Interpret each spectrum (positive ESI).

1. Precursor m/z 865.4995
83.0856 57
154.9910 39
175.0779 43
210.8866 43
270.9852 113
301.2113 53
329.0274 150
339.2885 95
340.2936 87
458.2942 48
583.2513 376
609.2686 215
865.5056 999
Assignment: Not annotated. RT = 671 s

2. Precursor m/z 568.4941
76.0396 999 C2H6NO2+
81.0701 163 C6H9+
83.0857 151 C6H11+
95.0857 187 C7H11+
97.1015 158 C7H13+
107.0857 70 C8H11+
109.1013 107 C8H13+
111.1169 83 C8H15+
121.1013 179
123.1170 74
135.1170 169 C10H15+
149.1326 87 C11H17+
233.2268 196 C17H29+
251.2376 118 C17H31O+
280.2630 86 C18H34NO+
298.2748 88 C18H36NO2+
326.2694 944 C19H36NO3+
344.2805 251 C19H38NO4+
Assignment: Composition C34H66NO5+; not identified further. Likely class: Carboxylic acids and derivatives. RT = 673 s

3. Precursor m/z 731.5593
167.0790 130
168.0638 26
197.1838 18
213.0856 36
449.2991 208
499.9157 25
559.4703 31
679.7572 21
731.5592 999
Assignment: Unassigned. RT = 678 s

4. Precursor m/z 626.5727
84.0446 121 C4H6NO+
98.0603 130 C5H8NO+
110.0602 122 C6H8NO+
112.0758 99 C6H10NO+
116.0709 94 C5H10NO2+
146.0814 110 C6H12NO3+
278.2475 108 C18H32NO+
292.2640 339 C19H34NO+
296.2582 127 C18H34NO2+
306.2794 124 C20H36NO+
310.2745 619 C19H36NO2+
324.2903 999 C20H38NO2+
342.3013 158 C20H40NO3+
576.5352 144 C37H70NO3+ (loss of CH6O2)
590.5516 434 C38H72NO3+ (loss of 2 H2O)
594.5449 89 C37H72NO4+ (loss of CH4O)
608.5626 589 C38H74NO4+ (loss of H2O)
626.5735 145 C38H76NO5+ precursor
Assignment: Ion C38H76NO5+, likely [M+H]+ of C38H75NO5; structure open. RT = 684 s

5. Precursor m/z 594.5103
76.0397 74 C2H6NO2+
81.0702 84 C6H9+
83.0859 57 C6H11+
90.0552 999 C3H8NO2+
95.0856 73 C7H11+
97.1014 60 C7H13+
107.0856 31
109.1015 36
111.1170 36
121.1014 70
135.1171 67 C10H15+
233.2272 47 C17H29+
251.2380 31
280.2638 47 C18H34NO+
308.2592 30
326.2702 90 C19H36NO3+
340.2853 357 C20H38NO3+
358.2959 129 C20H40NO4+
Assignment: Composition C36H68NO5+; not identified further. Likely class: Carboxylic acids and derivatives. RT = 695 s

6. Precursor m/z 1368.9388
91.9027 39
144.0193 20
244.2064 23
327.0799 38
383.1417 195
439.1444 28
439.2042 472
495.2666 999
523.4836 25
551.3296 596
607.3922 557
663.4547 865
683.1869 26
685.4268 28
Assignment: No confident match or formula. RT = 707 s

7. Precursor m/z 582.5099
81.0702 63 C6H9+
83.0858 48 C6H11+
90.0551 999 C3H8NO2+
95.0856 69 C7H11+
97.1013 60 C7H13+
109.1013 35
111.1169 29
121.1013 60
123.1169 27
135.1169 51 C10H15+
137.1327 23
149.1329 24
233.2266 53 C17H29+
251.2374 36
280.2639 62 C18H34NO+
308.2589 31
340.2852 446 C20H38NO3+
358.2955 170 C20H40NO4+
Assignment: Composition C35H68NO5+; not identified further. Likely class: Carboxylic acids and derivatives. RT = 712 s

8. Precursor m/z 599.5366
81.0701 43 C6H9+
83.0859 32
90.0551 999 C3H8NO2+
91.9030 21
95.0859 57 C7H11+
97.1013 56 C7H13+
109.1014 34
111.1171 30
121.1016 47
123.1175 23
135.1171 66 C10H15+
233.2270 49 C17H29+
251.2380 37
280.2650 49
308.2578 53 C19H34NO2+
340.2852 659 C20H38NO3+
358.2957 301 C20H40NO4+
Assignment: Ion C35H71N2O5+, likely [M+NH4]+ of C35H67NO5; structure open. Likely class: Carboxylic acids and derivatives. RT = 713 s.
Structure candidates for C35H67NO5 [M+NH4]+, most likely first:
- COC(=O)CNC(=O)CC(CCCCCCCCCCCC(C)C)OC(=O)CCCCCCCCCCCC(C)C (in silico), p=0.13
- other, p=0.87

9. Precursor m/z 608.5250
81.0701 69 C6H9+
83.0857 41 C6H11+
90.0551 999 C3H8NO2+
95.0856 70 C7H11+
97.1013 88 C7H13+
107.0857 35
109.1012 36
121.1013 73
135.1169 44 C10H15+
149.1331 38
175.2152 22
180.1858 23
233.2266 60 C17H29+
251.2369 45 C17H31O+
280.2621 45
340.2853 444 C20H38NO3+
358.2955 190 C20H40NO4+
514.3868 24
Assignment: Ion C37H70NO5+, likely [M+H]+ of C37H69NO5; structure open. Likely class: Carboxylic acids and derivatives. RT = 713 s.
Structure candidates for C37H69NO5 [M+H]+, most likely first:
- COC(=O)CNC(=O)CC(CCCCCCCCCCCC(C)C)OC(=O)CCC=CCCCCCCCCCC(C)C (in silico), p=0.19
- other, p=0.81

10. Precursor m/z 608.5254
81.0701 50 C6H9+
83.0858 44 C6H11+
90.0551 999 C3H8NO2+
95.0857 66 C7H11+
97.1013 54 C7H13+
107.0858 26
109.1013 44 C8H13+
111.1169 24
121.1013 59
135.1169 54 C10H15+
149.1326 29
233.2267 50 C17H29+
251.2381 24
280.2636 36
308.2583 27
340.2851 408 C20H38NO3+
354.3010 30
358.2958 111 C20H40NO4+
Assignment: Composition C37H70NO5+; not identified further. Likely class: Carboxylic acids and derivatives. RT = 735 s

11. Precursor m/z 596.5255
81.0702 60 C6H9+
83.0858 57 C6H11+
90.0551 999 C3H8NO2+
95.0856 89 C7H11+
97.1010 58 C7H13+
109.1014 27
111.1171 38
121.1014 51
135.1171 45 C10H15+
149.1328 25
233.2268 29
280.2638 40 C18H34NO+
308.2588 25
326.2693 54 C19H36NO3+
340.2849 336 C20H38NO3+
354.3011 25
358.2963 117 C20H40NO4+
436.9395 22
Assignment: Composition C36H70NO5+; not identified further. Likely class: Carboxylic acids and derivatives. RT = 752 s

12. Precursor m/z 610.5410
81.0702 56 C6H9+
83.0857 44 C6H11+
90.0551 999 C3H8NO2+
95.0857 69 C7H11+
97.1013 59 C7H13+
109.1012 37
111.1170 31
121.1015 56
123.1171 26
135.1169 58 C10H15+
149.1328 24
233.2272 53 C17H29+
251.2369 31
280.2644 64 C18H34NO+
283.2625 23
308.2590 28
340.2850 493 C20H38NO3+
358.2953 168 C20H40NO4+
Assignment: Composition C37H72NO5+; not identified further. Likely class: Carboxylic acids and derivatives. RT = 784 s

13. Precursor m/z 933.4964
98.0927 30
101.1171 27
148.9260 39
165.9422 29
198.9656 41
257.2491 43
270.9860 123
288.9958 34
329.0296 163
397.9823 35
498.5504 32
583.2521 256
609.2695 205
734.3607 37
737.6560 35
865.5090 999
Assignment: Unassigned. RT = 823 s

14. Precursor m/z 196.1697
81.0701 67 C6H9+ (loss of C6H13NO)
83.0858 60 C6H11+ (loss of C6H11NO)
85.0649 198 C5H9O+ (loss of C7H13N)
95.0856 140 C7H11+ (loss of C5H11NO)
99.0805 387 C6H11O+ (loss of C6H11N)
113.9641 48
125.9641 62
126.9721 67
131.9509 72
136.0868 61
137.1073 194
137.1324 138 C10H17+ (loss of C2H5NO)
149.9615 100
154.1592 114 C10H20N+ (loss of C2H2O)
155.1431 457 C10H19O+ (loss of C2H3N)
155.9746 53
172.9774 104
196.1696 999 C12H22NO+ precursor
Assignment: Composition C12H22NO+; not identified further. RT = 823 s

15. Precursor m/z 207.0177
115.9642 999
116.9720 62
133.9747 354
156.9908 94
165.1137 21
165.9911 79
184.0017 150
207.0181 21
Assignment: No annotation. RT = 825 s

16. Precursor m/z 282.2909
84.0811 44 C5H10N+ (loss of C12H26N2)
84.9599 67
98.0968 66 C6H12N+ (loss of C11H24N2)
112.1122 103 C7H14N+ (loss of C10H22N2)
126.1275 275 C8H16N+ (loss of C9H20N2)
140.1433 999 C9H18N+ (loss of C8H18N2)
169.1699 163 C10H21N2+ (loss of C7H15N)
171.1417 39
208.8840 40
214.2217 41
221.8840 57
231.9012 112
236.8778 46
237.2338 81 C15H29N2+ (loss of C2H7N)
241.8845 49
258.8854 40
259.8968 54
282.2906 868 C17H36N3+ precursor
Assignment: Ion C17H36N3+, likely [M+H]+ of C17H35N3; structure open. RT = 830 s

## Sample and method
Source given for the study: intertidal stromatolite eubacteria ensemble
Mass spectrometer: Q Exactive
Preparation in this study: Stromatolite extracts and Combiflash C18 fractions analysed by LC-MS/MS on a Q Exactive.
Setting: intertidal pool
Title: South African Stromatolites 03/18 Scoenmakerskop
Repository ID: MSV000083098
